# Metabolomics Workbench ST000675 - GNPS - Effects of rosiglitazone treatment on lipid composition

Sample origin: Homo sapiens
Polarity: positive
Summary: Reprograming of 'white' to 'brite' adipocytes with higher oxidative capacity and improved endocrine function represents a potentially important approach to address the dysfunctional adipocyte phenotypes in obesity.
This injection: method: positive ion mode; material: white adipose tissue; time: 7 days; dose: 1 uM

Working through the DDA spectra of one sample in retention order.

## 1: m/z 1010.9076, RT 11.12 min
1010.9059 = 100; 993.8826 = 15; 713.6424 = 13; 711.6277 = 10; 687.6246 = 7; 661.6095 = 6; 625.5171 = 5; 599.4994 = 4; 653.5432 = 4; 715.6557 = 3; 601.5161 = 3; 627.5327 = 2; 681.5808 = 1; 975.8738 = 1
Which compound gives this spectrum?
Lipid: TG 62:5 (C65H116O6, [M+NH4]+).
Assigned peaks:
  601.5161 C39H69O4+
  625.5171 C41H69O4+
  627.5327 C41H71O4+
  661.6095 C43H81O4+
  681.5808 C45H77O4+
  687.6246 C45H83O4+
  711.6277 C47H83O4+
  713.6424 C47H85O4+
  715.6557 C47H87O4+
  975.8738 C65H115O5+ (loss of H2O + NH3)
  993.8826 C65H117O6+ (loss of NH3)
  1010.9059 C65H120NO6+ (precursor)

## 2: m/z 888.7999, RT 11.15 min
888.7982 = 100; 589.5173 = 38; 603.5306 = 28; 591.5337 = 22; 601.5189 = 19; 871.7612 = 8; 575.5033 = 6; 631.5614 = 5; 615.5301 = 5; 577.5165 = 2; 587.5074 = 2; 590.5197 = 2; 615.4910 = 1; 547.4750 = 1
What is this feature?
The ion is C56H106NO6+. Confidence 1.00.
Assigned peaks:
  575.5033 C37H67O4+
  577.5165 C37H69O4+
  587.5074 C38H67O4+
  589.5173 C38H69O4+
  591.5337 C38H71O4+
  601.5189 C39H69O4+
  888.7982 C56H106NO6+ (precursor)

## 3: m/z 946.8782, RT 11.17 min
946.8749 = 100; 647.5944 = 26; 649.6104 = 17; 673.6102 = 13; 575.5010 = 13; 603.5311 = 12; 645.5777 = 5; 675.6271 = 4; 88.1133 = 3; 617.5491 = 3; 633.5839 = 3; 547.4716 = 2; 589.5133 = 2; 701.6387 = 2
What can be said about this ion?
The ion is C60H116NO6+. Confidence 1.00.
Assigned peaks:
  547.4716 C35H63O4+
  575.5010 C37H67O4+
  603.5311 C39H71O4+
  617.5491 C40H73O4+
  633.5839 C41H77O4+
  647.5944 C42H79O4+
  649.6104 C42H81O4+
  673.6102 C44H81O4+
  675.6271 C44H83O4+
  946.8749 C60H116NO6+ (precursor)

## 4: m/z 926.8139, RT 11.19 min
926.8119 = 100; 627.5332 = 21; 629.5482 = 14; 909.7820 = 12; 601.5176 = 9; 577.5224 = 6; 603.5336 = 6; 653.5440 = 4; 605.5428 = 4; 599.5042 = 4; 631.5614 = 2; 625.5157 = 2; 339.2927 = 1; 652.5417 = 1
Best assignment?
The ion is C59H108NO6+. Confidence 0.99.
Assigned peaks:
  599.5042 C39H67O4+
  601.5176 C39H69O4+
  603.5336 C39H71O4+
  625.5157 C41H69O4+
  627.5332 C41H71O4+
  629.5482 C41H73O4+
  926.8119 C59H108NO6+ (precursor)

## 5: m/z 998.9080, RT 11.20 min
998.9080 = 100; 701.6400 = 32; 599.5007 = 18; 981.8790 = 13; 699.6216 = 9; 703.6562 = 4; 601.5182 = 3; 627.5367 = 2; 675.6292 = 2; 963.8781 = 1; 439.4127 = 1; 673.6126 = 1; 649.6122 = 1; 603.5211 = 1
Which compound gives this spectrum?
[M+NH4]+ of TG 61:4, C64H116O6 (rule-based lipid annotation).
Assigned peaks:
  599.5007 C39H67O4+
  601.5182 C39H69O4+
  627.5367 C41H71O4+
  675.6292 C44H83O4+
  703.6562 C46H87O4+
  963.8781 C64H115O5+ (loss of H2O + NH3)
  981.8790 C64H117O6+ (loss of NH3)
  998.9080 C64H120NO6+ (precursor)

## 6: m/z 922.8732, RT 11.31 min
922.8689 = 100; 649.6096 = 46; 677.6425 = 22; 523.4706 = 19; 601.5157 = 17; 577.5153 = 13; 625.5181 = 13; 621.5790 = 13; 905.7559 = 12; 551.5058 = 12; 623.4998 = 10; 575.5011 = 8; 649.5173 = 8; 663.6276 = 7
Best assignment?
[M+NH4]+ of TG 55:0, C58H112O6 (rule-based lipid annotation).
Assigned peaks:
  523.4706 C33H63O4+
  551.5058 C35H67O4+
  621.5790 C40H77O4+
  649.6096 C42H81O4+
  663.6276 C43H83O4+
  677.6425 C44H85O4+

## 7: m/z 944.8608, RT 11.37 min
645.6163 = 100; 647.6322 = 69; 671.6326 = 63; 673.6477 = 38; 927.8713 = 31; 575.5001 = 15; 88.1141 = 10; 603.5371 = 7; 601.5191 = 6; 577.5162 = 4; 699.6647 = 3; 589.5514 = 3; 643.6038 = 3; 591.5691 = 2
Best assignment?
The ion is C58H115NNaO6+. Another ion of the same compound would help confirm this. Confidence 0.95.
Assigned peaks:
  575.5001 C35H68NaO4+
  601.5191 C37H70NaO4+
  671.6326 C43H84NaO3+

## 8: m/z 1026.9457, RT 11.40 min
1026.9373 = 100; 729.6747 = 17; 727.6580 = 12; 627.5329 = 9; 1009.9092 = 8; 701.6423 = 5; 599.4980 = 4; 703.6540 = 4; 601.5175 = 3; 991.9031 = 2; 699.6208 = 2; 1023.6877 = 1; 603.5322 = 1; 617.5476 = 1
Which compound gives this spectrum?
Ion C66H124NO6+, likely [M+NH4]+ of C66H120O6; structure open. Likely class: Glycerolipids. Confidence 0.91.
Assigned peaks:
  601.5175 C39H69O4+
  603.5322 C39H71O4+
  617.5476 C40H73O4+
  627.5329 C41H71O4+
  699.6208 C45H81NO4+•
  701.6423 C46H85O4+
  727.6580 C48H87O4+
  729.6747 C48H89O4+
  991.9031 C66H119O5+ (loss of H2O + NH3)
  1026.9373 C66H124NO6+ (precursor)

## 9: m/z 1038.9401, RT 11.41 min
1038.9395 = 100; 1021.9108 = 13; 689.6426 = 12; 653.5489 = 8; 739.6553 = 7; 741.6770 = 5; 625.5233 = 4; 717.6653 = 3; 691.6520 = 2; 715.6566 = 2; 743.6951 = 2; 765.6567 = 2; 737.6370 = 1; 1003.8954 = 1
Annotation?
The ion is C67H124NO6+. Confidence 0.92.
Assigned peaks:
  625.5233 C41H69O4+
  653.5489 C43H73O4+
  689.6426 C45H85O4+
  715.6566 C47H87O4+
  717.6653 C46H87NO4+•
  737.6370 C48H83NO4+•
  741.6770 C49H89O4+
  743.6951 C49H91O4+
  1021.9108 C67H121O6+ (loss of NH3)
  1038.9395 C67H124NO6+ (precursor)

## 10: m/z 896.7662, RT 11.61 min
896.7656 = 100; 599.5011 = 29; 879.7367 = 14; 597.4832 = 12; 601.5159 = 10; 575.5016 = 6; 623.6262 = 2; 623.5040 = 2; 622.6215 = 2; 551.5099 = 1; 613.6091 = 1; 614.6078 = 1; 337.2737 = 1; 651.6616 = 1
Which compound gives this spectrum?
The ion is C57H102NO6+. Confidence 0.99.
Assigned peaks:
  575.5016 C37H67O4+
  599.5011 C39H67O4+
  601.5159 C39H69O4+
  614.6078 C38H80NO4+
  623.5040 C41H67O4+
  896.7656 C57H102NO6+ (precursor)

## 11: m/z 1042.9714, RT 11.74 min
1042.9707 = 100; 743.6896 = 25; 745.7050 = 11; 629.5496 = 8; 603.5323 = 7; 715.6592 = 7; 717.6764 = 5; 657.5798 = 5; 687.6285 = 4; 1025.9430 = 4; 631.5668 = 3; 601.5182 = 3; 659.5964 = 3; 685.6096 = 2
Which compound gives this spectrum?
Tentative composition C67H128NO6+.
Assigned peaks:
  601.5182 C39H69O4+
  603.5323 C39H71O4+
  629.5496 C41H73O4+
  631.5668 C41H75O4+
  657.5798 C43H77O4+
  659.5964 C43H79O4+
  685.6096 C45H81O4+
  687.6285 C45H83O4+
  715.6592 C47H87O4+
  717.6764 C47H89O4+
  743.6896 C49H91O4+
  745.7050 C49H93O4+
  1025.9430 C67H125O6+ (loss of NH3)
  1042.9707 C67H128NO6+ (precursor)

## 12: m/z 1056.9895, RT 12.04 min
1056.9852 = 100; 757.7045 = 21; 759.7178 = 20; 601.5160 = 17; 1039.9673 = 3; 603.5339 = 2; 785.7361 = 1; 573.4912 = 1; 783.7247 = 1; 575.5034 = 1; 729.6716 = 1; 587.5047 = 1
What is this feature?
Tentative composition C68H130NO6+.
Assigned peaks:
  601.5160 C39H69O4+
  603.5339 C39H71O4+
  757.7045 C50H93O4+
  783.7247 C52H95O4+
  785.7361 C52H97O4+
  1039.9673 C68H127O6+ (loss of NH3)
  1056.9852 C68H130NO6+ (precursor)

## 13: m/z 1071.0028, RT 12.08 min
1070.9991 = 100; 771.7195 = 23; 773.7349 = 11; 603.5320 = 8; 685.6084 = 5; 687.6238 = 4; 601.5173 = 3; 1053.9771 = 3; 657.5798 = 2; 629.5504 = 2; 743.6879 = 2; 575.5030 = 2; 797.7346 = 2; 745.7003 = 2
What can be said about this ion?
Tentative composition C69H132NO6+.
Assigned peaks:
  601.5173 C39H69O4+
  603.5320 C39H71O4+
  629.5504 C41H73O4+
  657.5798 C43H77O4+
  743.6879 C49H91O4+
  771.7195 C51H95O4+
  773.7349 C51H97O4+
  797.7346 C53H97O4+
  1053.9771 C69H129O6+ (loss of NH3)
  1070.9991 C69H132NO6+ (precursor)

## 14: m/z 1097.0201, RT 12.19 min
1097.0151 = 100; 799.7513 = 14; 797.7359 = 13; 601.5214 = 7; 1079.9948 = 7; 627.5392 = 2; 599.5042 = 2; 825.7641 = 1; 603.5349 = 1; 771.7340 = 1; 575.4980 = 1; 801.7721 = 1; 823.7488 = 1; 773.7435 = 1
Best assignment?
Ion C71H134NO6+, likely [M+NH4]+ of C71H130O6; structure open. Confidence 0.94.
Assigned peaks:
  603.5349 C39H71O4+
  627.5392 C41H71O4+
  773.7435 C51H97O4+
  797.7359 C53H97O4+
  799.7513 C53H99O4+
  801.7721 C53H101O4+
  1079.9948 C71H131O6+ (loss of NH3)
  1097.0151 C71H134NO6+ (precursor)

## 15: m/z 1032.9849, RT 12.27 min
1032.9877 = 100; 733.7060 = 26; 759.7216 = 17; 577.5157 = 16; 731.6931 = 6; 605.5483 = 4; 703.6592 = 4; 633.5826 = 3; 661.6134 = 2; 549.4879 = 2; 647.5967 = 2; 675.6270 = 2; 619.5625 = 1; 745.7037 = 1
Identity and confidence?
Tentative composition C66H130NO6+.
Assigned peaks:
  577.5157 C37H69O4+
  605.5483 C39H73O4+
  619.5625 C40H75O4+
  633.5826 C41H77O4+
  647.5967 C42H79O4+
  661.6134 C43H81O4+
  675.6270 C44H83O4+
  703.6592 C46H87O4+
  731.6931 C48H91O4+
  733.7060 C48H93O4+
  745.7037 C49H93O4+
  759.7216 C50H95O4+
  1032.9877 C66H130NO6+ (precursor)

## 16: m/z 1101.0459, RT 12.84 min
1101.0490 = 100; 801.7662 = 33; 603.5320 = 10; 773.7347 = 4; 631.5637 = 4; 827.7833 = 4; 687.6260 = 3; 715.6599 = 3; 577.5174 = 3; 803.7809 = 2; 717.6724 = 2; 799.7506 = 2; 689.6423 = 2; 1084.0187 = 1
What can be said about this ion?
Tentative composition C71H138NO6+.
Assigned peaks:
  631.5637 C41H75O4+
  687.6260 C45H83O4+
  689.6423 C45H85O4+
  715.6599 C47H87O4+
  717.6724 C47H89O4+
  773.7347 C51H97O4+
  799.7506 C53H99O4+
  801.7662 C53H101O4+
  803.7809 C53H103O4+
  827.7833 C55H103O4+
  1101.0490 C71H138NO6+ (precursor)

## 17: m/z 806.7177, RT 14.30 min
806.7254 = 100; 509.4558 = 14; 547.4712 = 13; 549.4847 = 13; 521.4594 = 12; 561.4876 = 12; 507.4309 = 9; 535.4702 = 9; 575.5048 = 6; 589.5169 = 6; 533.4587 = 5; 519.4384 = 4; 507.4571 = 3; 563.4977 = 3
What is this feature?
The ion is C50H96NO6+. Confidence 1.00.
Assigned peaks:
  507.4309 C31H57NO4+•
  509.4558 C32H61O4+
  519.4384 C33H59O4+
  521.4594 C33H61O4+
  533.4587 C34H61O4+
  535.4702 C34H63O4+
  547.4712 C35H63O4+
  549.4847 C35H65O4+
  561.4876 C36H65O4+
  575.5048 C37H67O4+
  589.5169 C38H69O4+
  806.7254 C50H96NO6+ (precursor)

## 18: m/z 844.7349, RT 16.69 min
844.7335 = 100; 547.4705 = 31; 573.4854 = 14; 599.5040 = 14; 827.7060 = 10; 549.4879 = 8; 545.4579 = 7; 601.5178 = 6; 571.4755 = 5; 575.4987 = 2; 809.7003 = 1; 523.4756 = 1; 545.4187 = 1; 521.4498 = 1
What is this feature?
The ion is C53H98NO6+. Confidence 1.00.
Assigned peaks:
  545.4579 C35H61O4+
  547.4705 C35H63O4+
  549.4879 C35H65O4+
  571.4755 C37H63O4+
  573.4854 C37H65O4+
  599.5040 C39H67O4+
  601.5178 C39H69O4+
  844.7335 C53H98NO6+ (precursor)
